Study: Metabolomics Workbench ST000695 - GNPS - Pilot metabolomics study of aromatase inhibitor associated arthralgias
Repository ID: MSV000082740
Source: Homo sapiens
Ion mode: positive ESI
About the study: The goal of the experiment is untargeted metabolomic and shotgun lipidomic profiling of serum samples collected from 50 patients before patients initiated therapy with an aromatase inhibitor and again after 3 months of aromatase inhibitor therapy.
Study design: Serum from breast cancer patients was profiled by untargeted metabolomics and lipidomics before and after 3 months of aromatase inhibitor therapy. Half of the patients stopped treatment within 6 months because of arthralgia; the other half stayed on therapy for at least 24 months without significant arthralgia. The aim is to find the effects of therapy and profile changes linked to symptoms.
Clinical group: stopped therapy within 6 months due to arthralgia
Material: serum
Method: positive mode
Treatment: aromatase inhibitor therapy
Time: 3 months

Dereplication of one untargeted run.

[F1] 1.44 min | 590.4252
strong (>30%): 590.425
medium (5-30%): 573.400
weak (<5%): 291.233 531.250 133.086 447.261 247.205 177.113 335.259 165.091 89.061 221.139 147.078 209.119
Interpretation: Ion C31H60NO9+, likely [M+NH4]+ of C31H56O9; structure open. Confidence 0.95.
Chance of each structure for C31H56O9 [M+NH4]+: CCCCCCCCCc1ccc(OCCOCCOCCOCCOCCOCCOCCOCCO)cc1 (0.43); CCCCCCC(C)(C)c1ccc(OCCOCCOCCOCCOCCOCCOCCOCCO)cc1 (0.11); CCCCC(CCCC)c1ccc(OCCOCCOCCOCCOCCOCCOCCOCCO)cc1 (0.04); CCC(C)CCC(CC)c1ccc(OCCOCCOCCOCCOCCOCCOCCOCCO)cc1 (0.04); none of these (0.38)
Peak formulas, by exact mass: 165.091 C10H13O2+; 247.205 C17H27O+; 291.233 C19H31O2+; 447.261 C22H39O9+ loss of C9H21N; 573.400 C31H57O9+ loss of NH3; 590.425 precursor

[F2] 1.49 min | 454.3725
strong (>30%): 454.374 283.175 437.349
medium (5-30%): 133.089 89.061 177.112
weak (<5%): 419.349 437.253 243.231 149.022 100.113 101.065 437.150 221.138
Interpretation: Ion formula C23H52NO7+; adduct and structure open. Class: Organooxygen compounds. Confidence 1.00.
Peak formulas, by exact mass: 177.112 C8H17O4+; 243.231 C15H31O2+; 283.175 C12H27O7+ loss of C11H25N; 437.349 C23H49O7+ loss of NH3; 454.374 precursor

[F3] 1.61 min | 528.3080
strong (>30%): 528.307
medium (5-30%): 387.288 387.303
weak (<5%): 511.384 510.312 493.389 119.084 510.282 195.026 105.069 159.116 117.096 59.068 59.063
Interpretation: Fragments are those of a lysophosphatidylethanolamine. Mass fits LPE 22:5, C27H46NO7P, as [M+H]+.
Peak formulas, by exact mass: 105.069 C8H9+; 387.288 C25H39O3+ loss of C2H8NO4P; 387.303 C22H44O3P+ loss of C5H3NO4; 528.307 precursor

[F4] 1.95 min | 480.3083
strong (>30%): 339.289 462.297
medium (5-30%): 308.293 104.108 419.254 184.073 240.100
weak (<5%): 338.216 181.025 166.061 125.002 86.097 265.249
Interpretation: Ion formula C23H47NO7P+; adduct and structure open. Confidence 1.00.
Peak formulas, by exact mass: 86.097 C5H12N+; 104.108 C5H14NO+; 181.025 C5H10O5P+; 184.073 C5H15NO4P+; 240.100 C8H19NO5P+; 339.289 C21H39O3+ loss of C2H8NO4P; 419.254 C21H40O6P+ loss of C2H7NO; 462.297 C23H45NO6P+ loss of H2O

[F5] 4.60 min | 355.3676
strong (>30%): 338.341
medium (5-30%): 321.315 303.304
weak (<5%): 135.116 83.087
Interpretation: Best ion formula, uncertain: C22H47N2O+. Confidence 0.81.
Peak formulas, by exact mass: 338.341 C22H44NO+ loss of NH3

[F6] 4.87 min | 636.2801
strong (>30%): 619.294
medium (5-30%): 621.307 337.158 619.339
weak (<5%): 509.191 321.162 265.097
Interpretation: No annotation.

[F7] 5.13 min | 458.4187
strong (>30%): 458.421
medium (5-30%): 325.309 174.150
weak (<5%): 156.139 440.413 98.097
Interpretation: Ion C27H56NO4+, likely [M+H]+ of C27H55NO4; structure open. Confidence 0.94.
Chance of each structure for C27H55NO4 [M+H]+: CCCCCCCCCCCCCCCCCC(=O)OC(C)CN(CC(C)O)CC(C)O (in silico) (0.10); none of these (0.90)
Peak formulas, by exact mass: 98.097 C6H12N+; 156.139 C9H18NO+; 174.150 C9H20NO2+; 325.309 C21H41O2+ loss of C6H15NO2; 458.421 precursor

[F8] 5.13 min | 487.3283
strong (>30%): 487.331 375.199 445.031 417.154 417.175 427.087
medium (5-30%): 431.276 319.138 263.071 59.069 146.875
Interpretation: Unassigned.

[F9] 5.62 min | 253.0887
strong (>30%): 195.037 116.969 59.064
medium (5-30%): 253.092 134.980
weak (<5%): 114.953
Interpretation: Unassigned.

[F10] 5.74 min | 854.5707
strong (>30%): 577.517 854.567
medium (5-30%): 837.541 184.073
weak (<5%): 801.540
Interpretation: Level 3: PI 34:1 | C43H81O13P | [M+NH4]+.
Peak formulas, by exact mass: 577.517 C37H69O4+; 854.567 precursor

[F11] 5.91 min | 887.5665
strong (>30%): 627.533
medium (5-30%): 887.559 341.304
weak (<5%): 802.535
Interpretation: Ion C47H84O13P+, likely [M+H]+ of C47H83O13P; structure open. Class: Glycerophospholipids. Confidence 1.00.
Peak formulas, by exact mass: 341.304 C21H41O3+; 627.533 C41H71O4+; 887.559 precursor

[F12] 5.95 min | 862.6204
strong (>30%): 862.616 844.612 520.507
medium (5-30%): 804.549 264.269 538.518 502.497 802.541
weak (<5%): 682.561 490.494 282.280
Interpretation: Best formula C46H87NO13 as [M+H]+; not identified further.
Peak formulas, by exact mass: 264.269 C18H34N+; 502.497 C34H64NO+; 520.507 C34H66NO2+; 538.518 C34H68NO3+; 682.561 C40H76NO7+ loss of C6H12O6; 804.549 C42H78NO13+ loss of C4H10; 844.612 C46H86NO12+ loss of H2O; 862.616 precursor

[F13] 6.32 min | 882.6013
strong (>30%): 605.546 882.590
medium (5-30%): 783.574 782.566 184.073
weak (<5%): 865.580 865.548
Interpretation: phosphatidylinositol; PI 36:1; C45H85O13P; [M+NH4]+.
Peak formulas, by exact mass: 783.574 C41H84O11P+ loss of C4H5NO2; 865.580 C45H86O13P+ loss of NH3

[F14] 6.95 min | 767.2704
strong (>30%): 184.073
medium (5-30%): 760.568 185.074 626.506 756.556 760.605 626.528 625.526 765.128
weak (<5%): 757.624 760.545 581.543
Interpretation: No annotation.

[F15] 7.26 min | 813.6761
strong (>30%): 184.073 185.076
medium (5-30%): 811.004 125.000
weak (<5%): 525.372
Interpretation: Ion C47H94N2O6P+, likely [M+H]+ of C47H93N2O6P; structure open. Confidence 0.94.
Peak formulas, by exact mass: 125.000 C2H6O4P+; 184.073 C5H15NO4P+

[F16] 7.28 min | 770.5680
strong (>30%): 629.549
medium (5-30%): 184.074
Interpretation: Ion formula C43H81NO8P+; adduct and structure open. Confidence 0.93.
Peak formulas, by exact mass: 184.074 C5H15NO4P+; 629.549 C41H73O4+ loss of C2H8NO4P

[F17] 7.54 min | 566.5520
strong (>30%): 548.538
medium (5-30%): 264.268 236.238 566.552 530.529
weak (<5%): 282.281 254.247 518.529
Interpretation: Ion C36H72NO3+, likely [M+H]+ of C36H71NO3; structure open. Confidence 0.99.
Peak formulas, by exact mass: 236.238 C16H30N+; 264.268 C18H34N+; 282.281 C18H36NO+; 530.529 C36H68NO+ loss of 2 H2O; 548.538 C36H70NO2+ loss of H2O; 566.552 precursor

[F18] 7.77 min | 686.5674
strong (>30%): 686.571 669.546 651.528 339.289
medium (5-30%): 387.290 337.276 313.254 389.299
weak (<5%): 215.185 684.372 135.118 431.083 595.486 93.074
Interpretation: Ion C43H76NO5+, likely [M+NH4]+ of C43H72O5; structure open. Class: Glycerolipids. Confidence 0.97.
Peak formulas, by exact mass: 135.118 C10H15+; 313.254 C22H33O+; 337.276 C24H35N+•; 339.289 C21H39O3+; 387.290 C25H39O3+; 669.546 C43H73O5+ loss of NH3; 686.571 precursor

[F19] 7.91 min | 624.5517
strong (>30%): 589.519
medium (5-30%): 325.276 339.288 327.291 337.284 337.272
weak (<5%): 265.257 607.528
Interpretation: Ion formula C38H74NO5+; adduct and structure open. Confidence 1.00.
Peak formulas, by exact mass: 325.276 C23H35N+•; 327.291 C20H39O3+; 339.288 C21H39O3+; 589.519 C38H69O4+ loss of H2O + NH3

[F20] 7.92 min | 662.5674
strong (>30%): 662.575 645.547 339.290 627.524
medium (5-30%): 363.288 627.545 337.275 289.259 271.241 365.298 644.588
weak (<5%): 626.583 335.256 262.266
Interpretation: Ion formula C41H76NO5+; adduct and structure open. Confidence 0.99.
Peak formulas, by exact mass: 271.241 C20H31+; 337.275 C21H37O3+; 339.290 C21H39O3+; 363.288 C23H39O3+; 645.547 C41H73O5+ loss of NH3; 662.575 precursor

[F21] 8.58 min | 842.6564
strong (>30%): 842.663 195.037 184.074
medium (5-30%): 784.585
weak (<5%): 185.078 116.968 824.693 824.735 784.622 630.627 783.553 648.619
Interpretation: Level 3: PC 40:2 | C48H92NO8P | [M+H]+.
Peak formulas, by exact mass: 184.074 C5H15NO4P+; 784.585 C44H83NO8P+ loss of C4H10; 842.663 precursor

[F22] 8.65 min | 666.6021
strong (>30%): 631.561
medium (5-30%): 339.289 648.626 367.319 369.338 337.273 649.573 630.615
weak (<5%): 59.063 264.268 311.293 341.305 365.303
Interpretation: [M+NH4]+ of DG 38:2, C41H76O5 (rule-based lipid annotation). Only the total of carbons and double bonds is known.
Peak formulas, by exact mass: 264.268 C18H34N+; 337.273 C21H37O3+; 339.289 C21H39O3+; 367.319 C23H43O3+; 369.338 C23H45O3+; 649.573 C41H77O5+ loss of NH3

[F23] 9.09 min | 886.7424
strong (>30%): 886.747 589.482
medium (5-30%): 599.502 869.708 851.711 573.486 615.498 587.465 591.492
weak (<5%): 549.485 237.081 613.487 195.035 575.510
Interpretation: Ion formula C55H100NO7+; adduct and structure open. Confidence 0.98.
Peak formulas, by exact mass: 573.486 C37H65O4+; 587.465 C37H63O5+; 589.482 C37H65O5+; 599.502 C39H67O4+; 613.487 C39H65O5+; 615.498 C39H67O5+; 851.711 C55H95O6+ loss of H2O + NH3; 886.747 precursor

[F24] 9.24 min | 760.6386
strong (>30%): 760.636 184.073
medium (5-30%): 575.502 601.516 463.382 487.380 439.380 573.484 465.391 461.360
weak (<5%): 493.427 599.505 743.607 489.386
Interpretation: Lipid: TG 44:4 (C47H82O6, [M+NH4]+).
Peak formulas, by exact mass: 439.380 C27H51O4+; 487.380 C31H51O4+; 493.427 C31H57O4+; 575.502 C37H67O4+ loss of C10H19NO2; 599.505 C39H67O4+ loss of C8H19NO2

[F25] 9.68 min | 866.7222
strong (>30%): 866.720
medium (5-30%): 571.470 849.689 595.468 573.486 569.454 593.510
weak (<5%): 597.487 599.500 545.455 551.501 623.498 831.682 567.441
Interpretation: Ion formula C55H96NO6+; adduct and structure open. Confidence 0.99.
Peak formulas, by exact mass: 545.455 C35H61O4+; 551.501 C35H67O4+; 567.441 C37H59O4+; 569.454 C37H61O4+; 571.470 C37H63O4+; 573.486 C37H65O4+; 597.487 C39H65O4+; 831.682 C55H91O5+ loss of H2O + NH3; 866.720 precursor

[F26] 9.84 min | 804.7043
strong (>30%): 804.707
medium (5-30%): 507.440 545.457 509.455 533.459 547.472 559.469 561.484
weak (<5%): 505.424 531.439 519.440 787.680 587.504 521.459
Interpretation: Level 3: TG 47:3 | C50H90O6 | [M+NH4]+.
Peak formulas, by exact mass: 505.424 C32H57O4+; 507.440 C32H59O4+; 509.455 C32H61O4+; 519.440 C33H59O4+; 521.459 C33H61O4+; 531.439 C34H59O4+; 533.459 C34H61O4+; 545.457 C35H61O4+; 547.472 C35H63O4+; 559.469 C36H63O4+; 587.504 C38H67O4+; 787.680 C50H91O6+ loss of NH3; 804.707 precursor

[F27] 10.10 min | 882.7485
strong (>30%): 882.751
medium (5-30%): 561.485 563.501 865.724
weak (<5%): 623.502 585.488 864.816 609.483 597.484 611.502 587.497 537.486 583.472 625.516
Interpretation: Level 3: TG 53:6 | C56H96O6 | [M+NH4]+.
Peak formulas, by exact mass: 537.486 C34H65O4+; 561.485 C36H65O4+; 563.501 C36H67O4+; 583.472 C38H63O4+; 585.488 C38H65O4+; 611.502 C40H67O4+; 623.502 C41H67O4+; 865.724 C56H97O6+ loss of NH3; 882.751 precursor

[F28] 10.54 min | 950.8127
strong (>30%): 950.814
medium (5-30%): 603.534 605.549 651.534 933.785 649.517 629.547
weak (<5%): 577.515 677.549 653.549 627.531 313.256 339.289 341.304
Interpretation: Ion formula C61H108NO6+; adduct and structure open. Confidence 0.99.
Peak formulas, by exact mass: 339.289 C21H39O3+; 341.304 C21H41O3+; 603.534 C39H71O4+; 605.549 C39H73O4+; 629.547 C41H73O4+; 649.517 C43H69O4+; 651.534 C43H71O4+; 653.549 C43H73O4+; 677.549 C45H73O4+; 950.814 precursor

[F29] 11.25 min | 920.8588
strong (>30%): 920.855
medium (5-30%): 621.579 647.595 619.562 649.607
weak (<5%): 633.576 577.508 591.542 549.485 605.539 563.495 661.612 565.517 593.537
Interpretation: Level 4: C58H114NO6+.
Peak formulas, by exact mass: 563.495 C35H65NO4+•; 565.517 C36H69O4+; 577.508 C36H67NO4+•; 605.539 C38H71NO4+•; 621.579 C40H77O4+; 647.595 C42H79O4+; 661.612 C43H81O4+; 920.855 precursor

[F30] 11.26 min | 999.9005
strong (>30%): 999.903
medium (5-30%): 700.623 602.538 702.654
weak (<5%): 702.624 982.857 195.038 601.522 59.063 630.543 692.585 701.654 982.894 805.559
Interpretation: Ion formula C63H119N2O6+; adduct and structure open. Another ion of the same compound would help confirm this. Confidence 0.95.
Peak formulas, by exact mass: 601.522 C39H69O4+; 602.538 C35H72NO6+; 630.543 C40H72NO4+; 692.585 C42H78NO6+; 700.623 C45H82NO4+; 702.624 C44H82N2O4+•; 702.654 C46H86O4+•; 999.903 precursor

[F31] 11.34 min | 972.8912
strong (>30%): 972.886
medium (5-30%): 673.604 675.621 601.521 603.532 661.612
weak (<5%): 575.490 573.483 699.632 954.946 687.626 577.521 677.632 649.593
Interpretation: Formula only (level 4): ion C62H118NO6+; adduct uncertain.
Peak formulas, by exact mass: 575.490 C36H65NO4+•; 577.521 C37H69O4+; 601.521 C39H69O4+; 603.532 C39H71O4+; 661.612 C43H81O4+; 673.604 C43H79NO4+•; 675.621 C43H81NO4+•; 687.626 C45H83O4+; 699.632 C46H83O4+; 972.886 precursor

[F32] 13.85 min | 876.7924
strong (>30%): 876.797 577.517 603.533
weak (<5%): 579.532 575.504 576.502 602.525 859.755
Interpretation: Ion C55H106NO6+, likely [M+NH4]+ of C55H102O6; structure open. Confidence 1.00.
Peak formulas, by exact mass: 575.504 C37H67O4+; 577.517 C37H69O4+; 579.532 C37H71O4+; 603.533 C39H71O4+; 876.797 precursor
